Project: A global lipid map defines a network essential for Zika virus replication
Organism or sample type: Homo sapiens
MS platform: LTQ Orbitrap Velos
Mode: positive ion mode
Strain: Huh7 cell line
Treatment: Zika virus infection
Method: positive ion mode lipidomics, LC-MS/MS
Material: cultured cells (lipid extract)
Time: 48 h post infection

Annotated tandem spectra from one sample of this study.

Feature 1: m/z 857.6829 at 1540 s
large (above 25% of base peak) | 857.682 [C51H94NaO8+ (precursor)]
medium (5-25%) | 281.172 [C14H26NaO4+]; 601.444 [C35H62NaO6+]; 575.428
small (below 5%) | 577.519; 599.500 [C37H68NaO4+]; 573.412 [C33H58NaO6+]; 184.073 [C9H12O4+•]; 603.460; 745.561 [C43H78NaO8+]; 553.448; 770.478; 579.463; 111.044
Call: Likely formula C51H94O8 ([M+Na]+, ion C51H94NaO8+). Estimated probability 0.97.

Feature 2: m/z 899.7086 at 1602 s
large (above 25% of base peak) | 899.709 [C57H96NaO6+ (precursor)]
medium (5-25%) | 549.488 [C35H65O4+]; 571.470; 645.486; 643.470 [C41H64NaO4+]; 351.230 [C22H32NaO2+]; 617.454
small (below 5%) | 671.501 [C43H68NaO4+]; 621.488; 623.504 [C41H67O4+]; 595.472; 649.520 [C43H69O4+]; 550.492; 572.472; 547.474 [C35H63O4+]; 95.085 [C7H11+]; 644.473; 646.492 [C41H67NaO4+•]; 569.455; 109.101 [C8H13+]; 121.101 [C9H13+]; 237.221 [C16H29O+]
Call: Best ion formula, uncertain: C57H96NaO6+.

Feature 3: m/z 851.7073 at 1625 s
large (above 25% of base peak) | 851.709 [C53H96NaO6+ (precursor)]
medium (5-25%) | 597.485; 575.503; 569.454; 547.473 [C35H63O4+]
small (below 5%) | 571.470; 549.487; 595.470 [C37H64NaO4+]; 573.488; 623.501 [C39H68NaO4+]; 601.520 [C39H69O4+]; 237.221 [C16H29O+]; 95.085 [C7H11+]; 598.490; 576.506; 265.252 [C18H33O+]; 121.101 [C9H13+]; 135.117 [C10H15+]; 625.518; 570.455; 109.101 [C8H13+]; 548.476
Call: Likely formula C53H96O6 ([M+Na]+, ion C53H96NaO6+). Estimated probability 0.97.

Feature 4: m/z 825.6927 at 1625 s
large (above 25% of base peak) | 825.694 [C51H94NaO6+ (precursor)]
medium (5-25%) | 571.470; 549.488 [C35H65O4+]; 569.455 [C35H62NaO4+]; 547.473 [C35H63O4+]; 597.485 [C37H66NaO4+]
small (below 5%) | 543.439; 521.457 [C33H61O4+]; 575.504 [C37H67O4+]; 523.472 [C33H63O4+]; 577.520 [C37H69O4+]; 545.455; 599.502; 237.221 [C16H29O+]; 95.085 [C7H11+]; 135.117 [C10H15+]; 109.101 [C8H13+]; 121.101 [C9H13+]; 123.117 [C9H15+]; 265.253 [C18H33O+]; 219.210 [C16H27+]; 239.237 [C16H31O+]
Call: Likely formula C51H94O6 ([M+Na]+, ion C51H94NaO6+). Estimated probability 0.98.

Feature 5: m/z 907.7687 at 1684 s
large (above 25% of base peak) | 907.772 [C57H104NaO6+ (precursor)]
medium (5-25%) | 625.516 [C39H70NaO4+]; 603.534
small (below 5%) | 651.531 [C41H72NaO4+]; 599.500 [C37H68NaO4+]; 577.519 [C37H69O4+]; 629.550; 623.501 [C39H68NaO4+]; 605.551 [C39H73O4+]; 627.532; 601.518; 265.252 [C18H33O+]; 626.520; 604.537; 95.085 [C7H11+]; 597.485; 109.101 [C8H13+]; 653.545 [C41H74NaO4+]; 575.505 [C37H67O4+]; 631.564; 121.101; 135.117
Call: Best ion formula, uncertain: C57H104NaO6+.

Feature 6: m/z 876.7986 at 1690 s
large (above 25% of base peak) | 577.518 [C37H69O4+]; 603.534 [C39H71O4+]; 575.503 [C37H67O4+]; 605.550 [C39H73O4+]
medium (5-25%) | 579.533 [C37H71O4+]; 95.085 [C7H11+]; 265.252 [C18H33O+]; 109.101 [C8H13+]; 551.504 [C35H67O4+]; 135.117 [C10H15+]; 121.101 [C9H13+]; 313.273 [C19H37O3+]; 239.237 [C16H31O+]; 339.289 [C21H39O3+]; 123.117 [C9H15+]; 97.101 [C7H13+]; 247.242 [C18H31+]; 149.132 [C11H17+]; 341.305 [C21H41O3+]
small (below 5%) | 137.132 [C10H17+]; 111.117 [C8H15+]; 549.489 [C35H65O4+]
Call: Level 3: TG 52:2 | C55H102O6 | [M+NH4]+.

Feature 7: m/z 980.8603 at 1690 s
large (above 25% of base peak) | 681.581 [C45H77O4+]; 577.518 [C37H69O4+]; 95.085 [C7H11+]; 603.534 [C39H71O4+]; 707.597 [C47H79O4+]; 109.101 [C8H13+]; 121.101 [C9H13+]; 265.252 [C18H33O+]; 135.117 [C10H15+]; 339.289 [C21H39O3+]
medium (5-25%) | 131.085 [C10H11+]; 369.315 [C26H41O+]; 93.070 [C7H9+]; 123.117 [C9H15+]; 97.101 [C7H13+]; 107.085 [C8H11+]; 709.612 [C47H81O4+]; 133.101 [C10H13+]; 149.132 [C11H17+]; 629.550 [C41H73O4+]; 119.085 [C9H11+]; 105.070 [C8H9+]
Call: triacylglycerol; TG 60:6; C63H110O6; [M+NH4]+.

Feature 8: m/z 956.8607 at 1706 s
large (above 25% of base peak) | 657.581 [C43H77O4+]; 603.534 [C39H71O4+]; 95.085 [C7H11+]; 631.565 [C41H75O4+]; 629.550 [C41H73O4+]
medium (5-25%) | 685.612 [C45H81O4+]; 109.101 [C8H13+]; 265.252 [C18H33O+]; 577.518 [C37H69O4+]; 659.597 [C43H79O4+]; 135.117 [C10H15+]; 121.101 [C9H13+]; 683.598 [C45H79O4+]; 97.101 [C7H13+]; 123.117 [C9H15+]; 575.504 [C37H67O4+]; 601.518 [C39H69O4+]; 149.133 [C11H17+]; 247.242 [C18H31+]; 339.289 [C21H39O3+]; 137.133 [C10H17+]; 111.117 [C8H15+]
Call: Lipid: TG 58:4 (C61H110O6, [M+NH4]+).

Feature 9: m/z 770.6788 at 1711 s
large (above 25% of base peak) | 369.351 [C27H45+]; 147.117 [C11H15+]
medium (5-25%) | 161.133 [C12H17+]; 135.117 [C10H15+]; 109.101 [C8H13+]; 175.148 [C13H19+]; 95.085 [C7H11+]; 215.180 [C16H23+]; 184.074; 277.232; 237.863; 255.948; 477.272; 231.204; 213.234; 283.233; 496.740; 404.679; 105.941
Call: Ion formula C53H88NO2+; adduct and structure open. Estimated probability 0.99.
Possible structures for C53H84O2 [M+NH4]+ (probability): CCC=CCC=CCC=CCC=CCC=CCC=CCCCCC(=O)OC1CCC2(C)C(=CCC3C2CCC2(C)C(C(C)CCC(CC)C(C)C)CCC32)C1: 0.08; not listed: 0.92

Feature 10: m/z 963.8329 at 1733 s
large (above 25% of base peak) | 681.637 [C43H85O5+]; 709.664; 597.520 [C38H70NaO3+]; 707.657 [C45H87O5+]; 683.634; 625.565; 682.648; 679.598 [C44H80NaO3+]
medium (5-25%) | 710.669; 569.573; 653.625 [C45H81O2+]; 655.610; 708.640; 627.616; 946.894; 599.585; 598.564; 651.601; 945.890; 659.655; 684.680; 571.529 [C35H71O5+]
Call: Best ion formula, uncertain: C61H112NaO6+.

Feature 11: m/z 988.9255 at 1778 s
large (above 25% of base peak) | 689.644 [C45H85O4+]; 577.518 [C37H69O4+]; 715.660 [C47H87O4+]
medium (5-25%) | 687.628 [C45H83O4+]; 95.085 [C7H11+]; 265.253 [C18H33O+]; 605.550 [C39H73O4+]; 377.378 [C26H49O+]; 109.101 [C8H13+]; 97.101 [C7H13+]; 603.535 [C39H71O4+]; 123.117 [C9H15+]; 239.237 [C16H31O+]; 135.117 [C10H15+]; 111.117 [C8H15+]; 717.672; 121.101 [C9H13+]; 247.242 [C18H31+]
small (below 5%) | 137.133 [C10H17+]; 661.616; 359.367; 149.132
Call: [M+NH4]+ of TG 60:2, C63H118O6 (rule-based lipid annotation).

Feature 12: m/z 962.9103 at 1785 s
large (above 25% of base peak) | 689.643 [C45H85O4+]; 663.628 [C43H83O4+]; 577.519 [C37H69O4+]
medium (5-25%) | 549.488 [C35H65O4+]; 95.085 [C7H11+]; 551.504 [C35H67O4+]; 109.101 [C8H13+]; 661.614 [C43H81O4+]; 691.660 [C45H87O4+]; 239.237 [C16H31O+]; 265.252 [C18H33O+]; 123.117 [C9H15+]; 97.101 [C7H13+]; 717.675 [C47H89O4+]; 111.117 [C8H15+]; 579.533 [C37H71O4+]; 135.117 [C10H15+]
small (below 5%) | 137.133 [C10H17+]; 605.550 [C39H73O4+]; 121.101 [C9H13+]; 377.378 [C26H49O+]; 313.274 [C19H37O3+]
Call: [M+NH4]+ of TG 58:1, C61H116O6 (rule-based lipid annotation). Only the total of carbons and double bonds is known.

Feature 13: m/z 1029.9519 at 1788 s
large (above 25% of base peak) | 730.756; 1012.993; 969.844; 729.660 [C47H87NO4+•]; 716.740; 617.544 [C35H73N2O6+]; 618.597; 999.965; 604.578
medium (5-25%) | 603.665; 702.767; 1012.168; 715.725; 744.795 [C51H102NO+]; 945.187; 632.597 [C41H78NO3+]; 971.708; 646.545; 701.409; 688.625 [C44H82NO4+]; 994.991; 948.037
Call: Ion formula C65H125N2O6+; adduct and structure open. This ion alone may not settle the call. Estimated probability 0.92.
